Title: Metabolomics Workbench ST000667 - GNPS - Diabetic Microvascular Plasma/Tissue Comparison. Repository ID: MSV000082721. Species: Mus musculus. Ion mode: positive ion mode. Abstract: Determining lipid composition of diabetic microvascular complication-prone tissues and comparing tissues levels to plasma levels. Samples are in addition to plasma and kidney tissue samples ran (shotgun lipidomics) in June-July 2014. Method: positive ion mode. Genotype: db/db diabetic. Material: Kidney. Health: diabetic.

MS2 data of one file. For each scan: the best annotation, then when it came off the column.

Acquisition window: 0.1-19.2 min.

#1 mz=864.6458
184.0732	19	C5H15NO4P+
805.6601	1
806.5646	10
806.6243	1
806.6810	12
861.8791	1
864.6416	100	C50H91NO8P+ (precursor)
Result: Fragments are those of a phosphatidylcholine. Mass fits PC 42:5, C50H90NO8P, as [M+H]+. tR 7.48 min.

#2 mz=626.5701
221.0838	4
313.2737	9	C19H37O3+
325.2722	4
327.2889	29	C20H39O3+
339.2895	28	C21H39O3+
341.3054	5	C21H41O3+
353.3066	9	C22H41O3+
591.5316	100
609.5412	9
626.5704	38	C38H76NO5+ (precursor)
Result: [M+NH4]+ of DG 17:0_18:1, C38H72O5 (rule-based lipid annotation). tR 8.28 min.

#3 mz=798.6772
183.0654	3
264.2693	32	C18H34N+
282.2762	5
588.6038	4
600.6052	14	C41H78NO+
602.6339	3
618.6156	40	C41H80NO2+
636.6249	5
780.6652	100
781.6265	5
798.6802	75	C47H92NO8+ (precursor)
Result: Level 3: HexCer 18:1;O2/23:0 | C47H91NO8 | [M+H]+. tR 8.19 min.

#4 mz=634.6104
238.2542	3
250.2528	30	C17H32N+
264.2677	17	C18H34N+
282.2792	3
598.5903	10	C41H76NO+
616.6007	100	C41H78NO2+
Result: C41H80NO3+; most likely C41H79NO3 as [M+H]+. No structure assigned. (p = 0.96). tR 8.31 min.

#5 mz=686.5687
95.0891	2
135.1154	2
185.1250	2
201.1649	4	C15H21+
269.2285	4	C20H29+
313.2725	34	C19H37O3+
339.2919	24	C21H39O3+
341.0158	3
361.2758	3	C23H37O3+
365.3058	19	C23H41O3+
387.2904	10	C25H39O3+
413.2995	13
587.4498	2
651.5053	4
651.5304	35
669.5402	70
686.5715	100	C43H76NO5+ (precursor)
Result: [M+NH4]+ of DG 40:6, C43H72O5 (rule-based lipid annotation). tR 7.81 min.

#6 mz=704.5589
184.0717	2
257.2484	5	C16H33O2+
294.3171	5	C20H40N+
313.2739	29	C19H37O3+
313.2971	1
341.3004	4
341.3217	5	C25H41+
364.2629	4
392.2876	20
563.5378	10	C37H71O3+
563.5621	10
704.5582	100	C39H79NO7P+ (precursor)
Result: Ion formula C39H79NO7P+; adduct and structure open. Class: Glycerophospholipids. (p = 1.00). tR 7.64 min.

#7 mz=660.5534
133.0996	2
135.1189	2
161.1316	2
173.1374	2
187.1483	4	C14H19+
215.1833	4
257.2449	2
287.2379	3	C20H31O+
295.2429	4	C22H31+
313.2505	15
313.2705	66
339.2902	21	C21H39O3+
361.2734	5	C23H37O3+
387.2893	31	C25H39O3+
625.5154	25
643.5282	66	C41H71O5+
660.5553	100	C41H74NO5+ (precursor)
Result: Lipid: DG 38:5 (C41H70O5, [M+NH4]+). tR 7.64 min.

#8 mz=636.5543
313.2735	10	C19H37O3+
337.2733	13	C21H37O3+
339.2881	15	C21H39O3+
363.2888	8	C23H39O3+
601.5165	100	C39H69O4+
619.5276	13	C39H71O5+
636.5535	27	C39H74NO5+ (precursor)
Result: C39H74NO5+; most likely C39H70O5 as [M+NH4]+. No structure assigned. Class: Glycerolipids. (p = 0.99). tR 7.80 min.

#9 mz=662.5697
121.1025	2
159.1173	2
203.1783	3
257.2472	3	C16H33O2+
271.2404	3
297.2599	8	C22H33+
313.2726	65	C19H37O3+
315.2639	9
337.2711	3
339.2869	16
341.3002	3
345.2816	3	C23H37O2+
361.2842	2
363.2886	9	C23H39O3+
365.2999	4
389.3016	36
403.3057	5
543.4547	3
627.5307	70
644.5965	3
645.5407	64
645.5888	8
662.5692	100	C41H76NO5+ (precursor)
Result: Level 3: DG 38:4 | C41H72O5 | [M+NH4]+. tR 7.98 min.

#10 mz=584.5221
285.2423	19	C17H33O3+
311.2578	39	C19H35O3+
313.2737	50	C19H37O3+
339.2886	19	C21H39O3+
549.4860	100	C35H65O4+
567.4966	7	C35H67O5+
584.5219	32	C35H70NO5+ (precursor)
Result: Lipid: DG 32:1 (C35H66O5, [M+NH4]+). tR 7.50 min.

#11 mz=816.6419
116.9710	3
184.0721	61	C9H12O4+•
185.0743	7
195.0353	56
631.5548	5
636.6559	6
654.5616	4	C39H77NO4P+
654.6609	3
654.7007	5
671.6035	6	C44H79O4+
675.6307	86	C44H83O4+
758.5705	20	C42H81NO8P+
765.5043	3
816.6341	100
Result: Formula only (level 4): ion C46H91NO8P+; adduct uncertain. tR 8.59 min.

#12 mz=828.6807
135.1189	4
161.1376	5
177.1616	4
184.0733	100	C5H15NO4P+
185.0755	10
197.0806	57	C10H13O4+
237.1128	7	C13H17O4+
601.4295	4
640.5901	6
645.4877	9	C36H70O7P+
648.6029	4	C38H83NO4P+
648.6243	3
659.5961	7	C43H79O4+
666.6372	19
686.6143	5
687.6142	13
761.5949	5
769.4786	4
793.6091	88
793.6930	5
796.6129	5
801.6848	16
810.6185	5
810.6716	17	C48H93NO6P+
810.7061	5
811.6214	24
823.6661	16
826.0254	4
Result: Level 3: PC O-40:2 | C48H94NO7P | [M+H]+. tR 7.99 min.

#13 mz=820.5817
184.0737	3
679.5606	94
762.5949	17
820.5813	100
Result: PE 42:6, C47H82NO8P, [M+H]+; phosphatidylethanolamine by its class-specific fragments. tR 7.47 min.

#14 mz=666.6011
313.2722	5	C19H37O3+
339.2899	17	C21H39O3+
341.3049	22	C21H41O3+
365.3049	20	C23H41O3+
367.3172	15
393.3352	4	C25H45O3+
631.5641	100	C41H75O4+
649.5752	6	C41H77O5+
666.6025	49	C41H80NO5+ (precursor)
Result: DG 38:2, C41H76O5, [M+NH4]+; diacylglycerol by its class-specific fragments. tR 8.58 min.

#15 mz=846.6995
282.2794	5	C18H36NO+
648.6251	6
661.6080	15
666.6356	49	C46H82O2+•
684.6478	100	C42H86NO5+
788.6086	5
846.6917	84
Result: HexCer 42:0;O4, C48H95NO10, [M+H]+ (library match). Compound class: hexosylceramide. tR 8.13 min.

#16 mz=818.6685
282.2802	6	C18H36NO+
620.5952	9	C40H78NO3+
638.6062	53	C40H80NO4+
656.6159	100	C40H82NO5+
818.6682	39	C46H92NO10+ (precursor)
Result: C46H92NO10+; most likely C46H91NO10 as [M+H]+. No structure assigned. Class: Sphingolipids. (p = 1.00). tR 7.58 min.

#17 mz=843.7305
116.9680	1
184.0736	25	C5H15NO4P+
195.0363	14
196.0394	2
825.7165	1
843.7258	100	C49H100N2O6P+ (precursor)
Result: sphingomyelin; SM 44:1;O2; C49H99N2O6P; [M+H]+. Only the total of carbons and double bonds is known. tR 8.66 min.
